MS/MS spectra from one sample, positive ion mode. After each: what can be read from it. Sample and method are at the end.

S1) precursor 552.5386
81.069	9
109.102	14 "C8H13+"
123.117	10 "C9H15+"
266.286	32 "C18H36N+"
284.296	33 "C18H38NO+"
308.297	74 "C20H38NO+"
326.307	219 "C20H40NO2+"
327.310	49
340.323	32 "C21H42NO2+"
534.527	88 "C35H68NO2+ loss of H2O"
535.532	34
538.525	37 "C34H68NO3+ loss of CH2"
552.539	1000 "C35H70NO3+ (precursor)"
Result: Lipid Cer 35:0;O3 (C35H71NO4, [M+H-H2O]+); chains and positions are not fixed. It comes off at 924 s.

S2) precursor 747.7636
95.085	151 "C7H11+"
97.102	248 "C7H13+"
111.117	192 "C8H15+"
135.117	166 "C10H15+"
149.132	220 "C11H17+"
161.133	274 "C12H17+"
163.149	211 "C12H19+"
165.127	159 "C11H17O+"
167.144	154 "C11H19O+"
175.150	277 "C13H19+"
179.144	195 "C12H19O+"
189.166	169 "C14H21+"
245.228	743 "C18H29+"
246.232	211
263.238	843 "C18H31O+"
264.243	157
281.249	1000 "C18H33O2+"
282.254	210
489.507	430 "C34H65O+"
490.511	218
729.755	240 "C50H97O2+ loss of H2O"
747.761	520 "C50H99O3+ (precursor)"
Result: The ion is best explained as C50H99O3+. It comes off at 965 s.

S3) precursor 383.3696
81.069	160 "C6H9+"
93.070	159 "C7H9+"
95.086	230 "C7H11+"
105.070	364 "C8H9+"
107.086	225 "C8H11+"
109.102	236 "C8H13+"
119.086	281 "C9H11+"
121.101	183 "C9H13+"
133.101	316 "C10H13+"
135.118	715 "C10H15+"
147.117	1000 "C11H15+"
149.132	525 "C11H17+"
161.133	980 "C12H17+"
162.137	134
163.149	251 "C12H19+"
175.149	499 "C13H19+"
189.165	207 "C14H21+ loss of C14H26"
201.165	163 "C15H21+ loss of C13H26"
203.181	187 "C15H23+ loss of C13H24"
215.180	255 "C16H23+ loss of C12H24"
243.212	192 "C18H27+ loss of C10H20"
383.368	653 "C28H47+ (precursor)"
Result: The ion is C28H47+. Likely class: Steroids and steroid derivatives. It comes off at 925 s.
Structure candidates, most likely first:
- Campesterol, CC(C)C(C)CCC(C)C1CCC2C3CC=C4CC(O)CCC4(C)C3CCC12C as [M+H-H2O]+: 30%
- 6alpha-hydroxycampestanol, CC(C)C(C)CCC(C)C1CCC2C3CC(O)C4CC(O)CCC4(C)C3CCC12C as [M+H-2H2O]+: 4%
- none of these: 66%

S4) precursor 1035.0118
282.280	60 "C18H36NO+"
534.528	69
648.636	74 "C42H82NO3+"
650.647	97 "C42H84NO3+"
651.654	59
652.633	64
666.644	1000 "C42H84NO4+"
667.647	457
668.653	117
680.658	107 "C43H86NO4+"
681.663	59
684.653	71 "C42H86NO5+"
685.661	40
694.674	210 "C44H88NO4+"
695.679	130
776.755	67 "C50H98NO4+"
1017.001	738 "C66H130NO5+ loss of H2O"
1018.004	661
1019.010	317
1020.014	71
1035.010	372 "C66H132NO6+ (precursor)"
Result: The ion is C66H132NO6+. It comes off at 1008 s.
Structure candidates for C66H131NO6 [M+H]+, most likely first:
- CCCCCCCCCCCCCCCCCC(=O)OCCCCCCCCCCCCCCCCCCCCCCCCCCCCCC(=O)NC(CO)C(O)C(O)CCCCCCCCCCCCCC: 11%
- none of these: 89%

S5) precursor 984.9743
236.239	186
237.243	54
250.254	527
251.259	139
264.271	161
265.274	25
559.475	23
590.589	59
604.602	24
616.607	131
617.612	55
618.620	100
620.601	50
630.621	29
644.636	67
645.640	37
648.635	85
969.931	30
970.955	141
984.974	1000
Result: Unknown. It comes off at 989 s.

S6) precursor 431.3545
137.060	57 "C8H9O2+"
151.076	265 "C9H11O2+"
152.078	40
165.056	56 "C9H9O3+"
165.091	120 "C10H13O2+"
167.070	1000 "C9H11O3+"
168.075	77
175.075	60 "C11H11O2+"
177.092	83 "C11H13O2+"
179.071	56 "C10H11O3+"
181.085	67
189.092	107 "C12H13O2+"
191.107	50 "C12H15O2+"
193.086	117 "C11H13O3+"
203.108	70 "C13H15O2+"
207.102	148 "C12H15O3+"
217.123	45 "C14H17O2+"
221.120	41
431.354	96 "C28H47O3+ (precursor)"
Result: Ion formula probably C28H47O3+. It comes off at 955 s.

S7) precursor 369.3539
91.054	199 "C7H7+"
93.070	200 "C7H9+"
95.086	480 "C7H11+"
105.070	373 "C8H9+"
109.102	396 "C8H13+"
119.086	441 "C9H11+"
121.102	294 "C9H13+"
123.117	251 "C9H15+"
133.102	422 "C10H13+"
135.118	740 "C10H15+"
147.117	1000 "C11H15+"
149.133	532 "C11H17+"
161.135	882
162.136	187
163.148	311 "C12H19+"
175.149	531 "C13H19+ loss of C14H26"
189.164	247 "C14H21+ loss of C13H24"
201.165	198 "C15H21+ loss of C12H24"
203.181	189 "C15H23+ loss of C12H22"
215.180	256 "C16H23+ loss of C11H22"
243.212	199 "C18H27+ loss of C9H18"
369.354	569 "C27H45+ (precursor)"
Result: The ion is C27H45+. Likely class: Steroids and steroid derivatives. It comes off at 915 s.

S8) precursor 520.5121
95.086	14 "C7H11+"
97.102	7 "C7H13+"
109.102	11 "C8H13+"
184.074	15
236.240	10
254.249	39 "C16H32NO+"
255.253	8
266.286	22 "C18H36N+"
278.250	10 "C18H32NO+"
284.297	16 "C18H38NO+"
294.281	6 "C19H36NO+"
312.291	15 "C19H38NO2+"
320.297	19 "C21H38NO+"
474.504	11 "C33H64N+ loss of CH2O2"
502.502	63 "C34H64NO+ loss of H2O"
503.505	26
506.493	7 "C33H64NO2+ loss of CH2"
520.512	1000 "C34H66NO2+ (precursor)"
Result: The ion is C34H66NO2+. Likely class: Sphingolipids. It comes off at 917 s.

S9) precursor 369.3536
91.054	222 "C7H7+"
95.085	332 "C7H11+"
105.070	470 "C8H9+"
107.086	341 "C8H11+"
109.102	231 "C8H13+"
119.086	484 "C9H11+"
121.101	285 "C9H13+"
123.118	315 "C9H15+"
133.102	464 "C10H13+"
135.118	579 "C10H15+"
147.117	1000 "C11H15+"
149.133	407 "C11H17+"
161.135	905
163.147	244
173.133	190 "C13H17+ loss of C14H28"
175.149	429 "C13H19+ loss of C14H26"
189.163	248 "C14H21+ loss of C13H24"
201.164	196 "C15H21+ loss of C12H24"
203.179	192 "C15H23+ loss of C12H22"
215.181	227 "C16H23+ loss of C11H22"
287.275	213 "C21H35+ loss of C6H10"
369.354	670 "C27H45+ (precursor)"
Result: The ion is C27H45+. It comes off at 969 s.

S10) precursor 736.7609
282.281	142 "C18H36NO+"
283.284	33
300.291	350 "C18H38NO2+"
301.294	74
310.312	37 "C20H40NO+"
328.323	68 "C20H42NO2+"
329.326	18
452.486	67 "C30H62NO+"
453.489	23
480.517	298 "C32H66NO+"
481.520	113
482.523	19
705.715	25 "C47H93O3+ loss of CH5N"
718.747	33 "C48H96NO2+ loss of H2O"
719.749	21
736.760	1000 "C48H98NO3+ (precursor)"
Result: Ion formula probably C48H98NO3+. It comes off at 926 s.

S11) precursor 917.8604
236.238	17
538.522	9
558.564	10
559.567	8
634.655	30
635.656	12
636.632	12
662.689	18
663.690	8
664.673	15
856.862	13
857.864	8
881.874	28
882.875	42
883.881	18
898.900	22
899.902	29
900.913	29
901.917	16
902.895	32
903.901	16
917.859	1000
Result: No annotation. It comes off at 969 s.
